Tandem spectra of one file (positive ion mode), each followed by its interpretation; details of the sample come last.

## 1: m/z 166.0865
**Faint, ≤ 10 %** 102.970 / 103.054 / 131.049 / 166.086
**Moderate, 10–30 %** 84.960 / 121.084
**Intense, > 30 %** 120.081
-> Level 2: Phenylalanine | C9H11NO2 | [M+H]+ | NC(Cc1ccccc1)C(=O)O. It comes off at 0.5 min.
Assigned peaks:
  103.054 C8H7+ (loss of CH5NO2)
  120.081 C8H10N+ (loss of CH2O2)
  131.049 C9H7O+ (loss of H2O + NH3)
  166.086 C9H12NO2+ (precursor)

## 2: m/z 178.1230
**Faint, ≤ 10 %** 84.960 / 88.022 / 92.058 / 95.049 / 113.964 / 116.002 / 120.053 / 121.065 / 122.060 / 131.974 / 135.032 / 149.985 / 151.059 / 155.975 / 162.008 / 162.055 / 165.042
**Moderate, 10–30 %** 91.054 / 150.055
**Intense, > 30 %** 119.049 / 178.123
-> The ion is C11H16NO+. Estimated probability 0.96. It comes off at 0.8 min.
Assigned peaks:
  91.054 C7H7+ (loss of C4H9NO)
  119.049 C8H7O+ (loss of C3H9N)
  178.123 C11H16NO+ (precursor)

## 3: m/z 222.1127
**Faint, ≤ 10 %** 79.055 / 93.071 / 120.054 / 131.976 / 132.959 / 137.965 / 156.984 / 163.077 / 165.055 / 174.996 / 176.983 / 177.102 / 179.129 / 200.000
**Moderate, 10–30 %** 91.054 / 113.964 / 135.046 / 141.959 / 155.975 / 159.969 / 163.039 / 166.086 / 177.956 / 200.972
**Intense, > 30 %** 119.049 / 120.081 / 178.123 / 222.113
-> Ion C12H16NO3+, likely [M+H]+ of C12H15NO3; structure open. Estimated probability 0.96. It comes off at 1.0 min.
Assigned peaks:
  79.055 C6H7+ (loss of C6H9NO3)
  91.054 C7H7+ (loss of C5H9NO3)
  93.071 C7H9+ (loss of C5H7NO3)
  119.049 C8H7O+ (loss of C4H9NO2)
  120.081 C8H10N+ (loss of C4H6O3)
  163.039 C9H7O3+ (loss of C3H9N)
  165.055 C9H9O3+ (loss of C3H7N)
  166.086 C9H12NO2+ (loss of C3H4O)
  178.123 C11H16NO+ (loss of CO2)
  222.113 C12H16NO3+ (precursor)

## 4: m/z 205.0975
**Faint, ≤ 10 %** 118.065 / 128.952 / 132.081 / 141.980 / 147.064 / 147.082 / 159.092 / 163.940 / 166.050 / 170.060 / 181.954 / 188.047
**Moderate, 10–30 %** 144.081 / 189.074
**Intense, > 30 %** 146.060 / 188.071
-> C11H12N2O2, seen as [M+H]+. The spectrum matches Tryptophan, NC(Cc1c[nH]c2ccccc12)C(=O)O (MSI level 2). Alternative with the same formula: O=C(O)CNCc1c[nH]c2ccccc12. It comes off at 1.0 min.
Assigned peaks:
  118.065 C8H8N+ (loss of C3H5NO2)
  132.081 C9H10N+ (loss of C2H3NO2)
  144.081 C10H10N+ (loss of CH3NO2)
  146.060 C9H8NO+ (loss of C2H5NO)
  159.092 C10H11N2+ (loss of CH2O2)
  170.060 C11H8NO+ (loss of H2O + NH3)
  188.071 C11H10NO2+ (loss of NH3)

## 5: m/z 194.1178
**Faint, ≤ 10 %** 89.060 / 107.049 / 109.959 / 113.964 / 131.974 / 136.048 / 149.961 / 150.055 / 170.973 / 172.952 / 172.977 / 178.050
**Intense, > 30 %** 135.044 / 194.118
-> The ion is C11H16NO2+. Estimated probability 0.99. It comes off at 1.1 min.
Assigned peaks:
  107.049 C7H7O+ (loss of C4H9NO)
  135.044 C8H7O2+ (loss of C3H9N)
  150.055 C8H8NO2+ (loss of C3H8)
  194.118 C11H16NO2+ (precursor)

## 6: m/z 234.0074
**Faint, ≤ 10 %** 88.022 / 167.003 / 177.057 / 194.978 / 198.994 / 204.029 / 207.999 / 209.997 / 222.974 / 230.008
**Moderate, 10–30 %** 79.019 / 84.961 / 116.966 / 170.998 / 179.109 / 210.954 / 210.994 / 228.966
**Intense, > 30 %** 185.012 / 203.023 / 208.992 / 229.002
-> Not annotated. It comes off at 1.4 min.

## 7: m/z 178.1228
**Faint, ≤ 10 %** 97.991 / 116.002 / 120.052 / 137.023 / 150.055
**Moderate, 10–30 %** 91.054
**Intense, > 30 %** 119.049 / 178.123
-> The ion is C11H16NO+. Estimated probability 0.96. It comes off at 1.4 min.
Assigned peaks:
  91.054 C7H7+ (loss of C4H9NO)
  119.049 C8H7O+ (loss of C3H9N)
  178.123 C11H16NO+ (precursor)

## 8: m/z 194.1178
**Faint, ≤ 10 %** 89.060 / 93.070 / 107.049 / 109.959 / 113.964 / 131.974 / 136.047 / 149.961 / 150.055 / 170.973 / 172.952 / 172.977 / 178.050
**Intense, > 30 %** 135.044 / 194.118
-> The ion is C11H16NO2+. Estimated probability 0.99. It comes off at 1.5 min.
Assigned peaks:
  107.049 C7H7O+ (loss of C4H9NO)
  135.044 C8H7O2+ (loss of C3H9N)
  150.055 C8H8NO2+ (loss of C3H8)
  194.118 C11H16NO2+ (precursor)

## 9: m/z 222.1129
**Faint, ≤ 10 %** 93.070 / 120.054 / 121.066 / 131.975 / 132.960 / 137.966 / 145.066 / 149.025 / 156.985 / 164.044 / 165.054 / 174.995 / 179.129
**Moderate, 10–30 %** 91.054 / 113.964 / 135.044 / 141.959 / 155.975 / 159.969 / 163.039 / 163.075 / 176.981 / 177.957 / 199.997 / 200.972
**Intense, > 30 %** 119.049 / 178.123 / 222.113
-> The ion is C12H16NO3+. Estimated probability 0.96. It comes off at 1.6 min.
Assigned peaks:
  91.054 C7H7+ (loss of C5H9NO3)
  93.070 C7H9+ (loss of C5H7NO3)
  119.049 C8H7O+ (loss of C4H9NO2)
  135.044 C8H7O2+ (loss of C4H9NO)
  163.039 C9H7O3+ (loss of C3H9N)
  163.075 C10H11O2+ (loss of C2H5NO)
  165.054 C9H9O3+ (loss of C3H7N)
  178.123 C11H16NO+ (loss of CO2)
  222.113 C12H16NO3+ (precursor)

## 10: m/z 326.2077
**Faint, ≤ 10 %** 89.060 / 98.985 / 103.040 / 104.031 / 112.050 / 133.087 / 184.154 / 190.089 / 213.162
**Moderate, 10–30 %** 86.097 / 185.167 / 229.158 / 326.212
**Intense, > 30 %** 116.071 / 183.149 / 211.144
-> Ion C16H28N3O4+, likely [M+H]+ of C16H27N3O4; structure open. Estimated probability 0.97. It comes off at 1.7 min.
Candidates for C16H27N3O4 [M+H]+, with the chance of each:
  Pro-Ile-Pro, CCC(C)C(NC(=O)C1CCCN1)C(=O)N1CCCC1C(=O)O (0.47)
  Pro-Leu-Pro, CC(C)CC(NC(=O)C1CCCN1)C(=O)N1CCCC1C(=O)O (0.14)
  none of these (0.39)
Assigned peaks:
  86.097 C5H12N+
  103.040 C4H7O3+
  116.071 C5H10NO2+
  183.149 C10H19N2O+ (loss of C6H9NO3)
  211.144 C11H19N2O2+ (loss of C5H9NO2)
  229.158 C14H19N3+•

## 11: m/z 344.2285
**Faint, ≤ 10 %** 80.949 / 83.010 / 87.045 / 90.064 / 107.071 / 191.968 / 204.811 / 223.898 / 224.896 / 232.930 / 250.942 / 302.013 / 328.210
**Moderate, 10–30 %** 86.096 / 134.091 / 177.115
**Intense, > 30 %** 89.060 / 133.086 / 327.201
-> [M+NH4]+ of C14H30O8: heptaethylene glycol, OCCOCCOCCOCCOCCOCCOCCO. Estimated probability 0.94. It comes off at 1.8 min.
Candidates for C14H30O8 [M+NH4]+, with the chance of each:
  heptaethylene glycol, OCCOCCOCCOCCOCCOCCOCCO (0.94)
  none of these (0.06)
Assigned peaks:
  87.045 C4H7O2+
  89.060 C4H9O2+
  133.086 C6H13O3+
  177.115 C11H15NO+•
  327.201 C14H31O8+ (loss of NH3)

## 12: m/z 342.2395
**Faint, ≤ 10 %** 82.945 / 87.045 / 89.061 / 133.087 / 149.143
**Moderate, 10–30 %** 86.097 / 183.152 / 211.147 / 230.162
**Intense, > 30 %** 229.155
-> [M+H]+ of C17H31N3O4: diprotin A, CCC(C)C(N)C(=O)N1CCCC1C(=O)NC(C(=O)O)C(C)CC, or an isomer much like it. Estimated probability 0.97. It comes off at 2.2 min.
Candidates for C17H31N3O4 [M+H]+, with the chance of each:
  diprotin A, CCC(C)C(N)C(=O)N1CCCC1C(=O)NC(C(=O)O)C(C)CC (0.20)
  Leu-Pro-Ile, CCC(C)C(NC(=O)C1CCCN1C(=O)C(N)CC(C)C)C(=O)O (0.07)
  Ile-Pro-Leu, CCC(C)C(N)C(=O)N1CCCC1C(=O)NC(CC(C)C)C(=O)O (0.06)
  Leu-Pro-Leu, CC(C)CC(N)C(=O)N1CCCC1C(=O)NC(CC(C)C)C(=O)O (0.05)
  none of these (0.62)
Assigned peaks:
  86.097 C5H12N+
  211.147 C16H19+ (loss of CH13N3O4)
  229.155 C11H21N2O3+ (loss of C6H11NO)

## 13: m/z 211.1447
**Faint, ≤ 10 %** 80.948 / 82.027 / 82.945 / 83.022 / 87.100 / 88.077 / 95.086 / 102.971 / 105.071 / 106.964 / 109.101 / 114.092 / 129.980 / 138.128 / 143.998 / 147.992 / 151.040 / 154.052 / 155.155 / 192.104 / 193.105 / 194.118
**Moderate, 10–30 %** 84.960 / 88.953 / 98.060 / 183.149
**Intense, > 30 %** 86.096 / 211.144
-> Ion C11H19N2O2+, likely [M+H]+ of C11H18N2O2; structure open. Estimated probability 0.95. It comes off at 2.2 min.
Candidates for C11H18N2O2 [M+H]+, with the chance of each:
  Cyclo(proline-leucine), CC(C)CC1NC(=O)C2CCCN2C1=O (0.11)
  none of these (0.89)
Assigned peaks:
  86.096 C5H12N+ (loss of C6H7NO2)
  88.077 C4H10NO+ (loss of C7H9NO)
  98.060 C5H8NO+ (loss of C6H11NO)
  114.092 C6H12NO+ (loss of C5H7NO)
  138.128 C9H16N+ (loss of C2H3NO2)
  183.149 C10H19N2O+ (loss of CO)
  211.144 C11H19N2O2+ (precursor)

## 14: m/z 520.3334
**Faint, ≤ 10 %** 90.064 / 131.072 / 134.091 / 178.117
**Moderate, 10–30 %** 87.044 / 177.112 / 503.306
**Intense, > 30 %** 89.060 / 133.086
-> Neutral formula C22H46O12 ([M+NH4]+); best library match undecaethylene glycol, SMILES O(CCOCCOCCOCCO)CCOCCOCCOCCOCCOCCOCCO. It comes off at 2.3 min.
Assigned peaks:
  87.044 C4H7O2+
  89.060 C4H9O2+
  133.086 C6H13O3+
  177.112 C8H17O4+
  503.306 C22H47O12+ (loss of NH3)

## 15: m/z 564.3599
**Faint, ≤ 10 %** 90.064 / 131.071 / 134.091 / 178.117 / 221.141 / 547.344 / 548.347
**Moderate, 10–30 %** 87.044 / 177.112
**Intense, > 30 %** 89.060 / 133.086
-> [M+NH4]+ of C24H50O13. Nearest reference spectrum dodecaethylene glycol, OCCOCCOCCOCCOCCOCCOCCOCCOCCOCCOCCOCCO; the fit is partial, so an isomer is as likely. It comes off at 2.4 min.
Assigned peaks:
  87.044 C4H7O2+
  89.060 C4H9O2+
  133.086 C6H13O3+
  177.112 C8H17O4+

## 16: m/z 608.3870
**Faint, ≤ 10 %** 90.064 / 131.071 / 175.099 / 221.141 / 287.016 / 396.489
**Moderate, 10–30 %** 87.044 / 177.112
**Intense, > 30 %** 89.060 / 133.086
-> [M+NH4]+ of C26H54O14. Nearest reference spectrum HO-PEG13-OH, OCCOCCOCCOCCOCCOCCOCCOCCOCCOCCOCCOCCOCCO; the fit is partial, so an isomer is as likely. It comes off at 2.4 min.
Assigned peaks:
  87.044 C4H7O2+
  89.060 C4H9O2+
  133.086 C6H13O3+
  177.112 C8H17O4+

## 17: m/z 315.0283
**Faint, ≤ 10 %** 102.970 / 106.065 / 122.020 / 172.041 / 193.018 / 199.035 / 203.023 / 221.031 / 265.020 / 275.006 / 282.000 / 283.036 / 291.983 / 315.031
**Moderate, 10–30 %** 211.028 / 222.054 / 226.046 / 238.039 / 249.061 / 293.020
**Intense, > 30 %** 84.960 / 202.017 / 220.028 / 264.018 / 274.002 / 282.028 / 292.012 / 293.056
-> Not annotated. It comes off at 2.5 min.

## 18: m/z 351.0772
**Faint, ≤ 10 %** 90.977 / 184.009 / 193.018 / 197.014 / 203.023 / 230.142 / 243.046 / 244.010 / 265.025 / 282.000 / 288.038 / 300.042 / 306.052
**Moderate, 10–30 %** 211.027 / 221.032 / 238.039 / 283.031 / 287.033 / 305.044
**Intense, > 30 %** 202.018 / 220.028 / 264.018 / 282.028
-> Not annotated. It comes off at 2.6 min.

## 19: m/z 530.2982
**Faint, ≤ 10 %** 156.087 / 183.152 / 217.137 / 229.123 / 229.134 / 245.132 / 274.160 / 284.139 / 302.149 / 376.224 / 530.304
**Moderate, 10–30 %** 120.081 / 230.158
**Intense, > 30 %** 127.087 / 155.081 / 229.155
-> Ion C27H40N5O6+, likely [M+H]+ of C27H39N5O6; structure open. Estimated probability 0.98. It comes off at 2.8 min.
Candidates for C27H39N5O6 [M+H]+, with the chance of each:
  CCC(C)C(NC(=O)C1CCCN1C(=O)C(Cc1ccccc1)NC(=O)C1CCCN1C(=O)CN)C(=O)O (0.49)
  CC(C)CC(NC(=O)C1CCCN1C(=O)C(Cc1ccccc1)NC(=O)C1CCCN1C(=O)CN)C(=O)O (0.21)
  none of these (0.30)
Assigned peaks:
  120.081 C8H10N+
  127.087 C6H11N2O+
  155.081 C7H11N2O2+
  229.134 C14H17N2O+
  229.155 C11H21N2O3+
  284.139 C16H18N3O2+
  302.149 C16H20N3O3+
  376.224 C20H30N3O4+ (loss of C7H10N2O2)

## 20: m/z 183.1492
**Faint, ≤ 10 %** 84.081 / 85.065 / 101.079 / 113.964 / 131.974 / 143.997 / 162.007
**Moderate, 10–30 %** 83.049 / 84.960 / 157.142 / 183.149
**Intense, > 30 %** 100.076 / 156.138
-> Ion C10H19N2O+, likely [M+H]+ of C10H18N2O; structure open. Estimated probability 0.93. It comes off at 2.9 min.
Assigned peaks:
  83.049 C5H7O+ (loss of C5H12N2)
  85.065 C5H9O+ (loss of C5H10N2)
  100.076 C5H10NO+ (loss of C5H9N)
  156.138 C9H18NO+ (loss of HCN)
  183.149 C10H19N2O+ (precursor)

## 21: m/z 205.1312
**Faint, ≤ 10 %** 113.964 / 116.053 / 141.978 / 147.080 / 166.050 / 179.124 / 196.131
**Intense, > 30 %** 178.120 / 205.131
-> The ion is C10H18N2NaO+. Estimated probability 0.94. It comes off at 2.9 min.
Assigned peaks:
  178.120 C9H17NNaO+ (loss of HCN)
  205.131 C10H18N2NaO+ (precursor)

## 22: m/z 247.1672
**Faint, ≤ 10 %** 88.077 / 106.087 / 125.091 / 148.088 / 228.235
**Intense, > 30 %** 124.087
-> The ion is C12H19N6+. Estimated probability 0.97. It comes off at 3.7 min.
Assigned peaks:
  124.087 C6H10N3+ (loss of C6H9N3)

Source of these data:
Organisms in the study include: Zea mays, Bacillus subtilis
MS platform: Q-Exactive
Preparation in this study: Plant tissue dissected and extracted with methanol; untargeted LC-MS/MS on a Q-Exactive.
Extract: methanol
Dataset: Corn-Bacillus Interaction V
Keywords: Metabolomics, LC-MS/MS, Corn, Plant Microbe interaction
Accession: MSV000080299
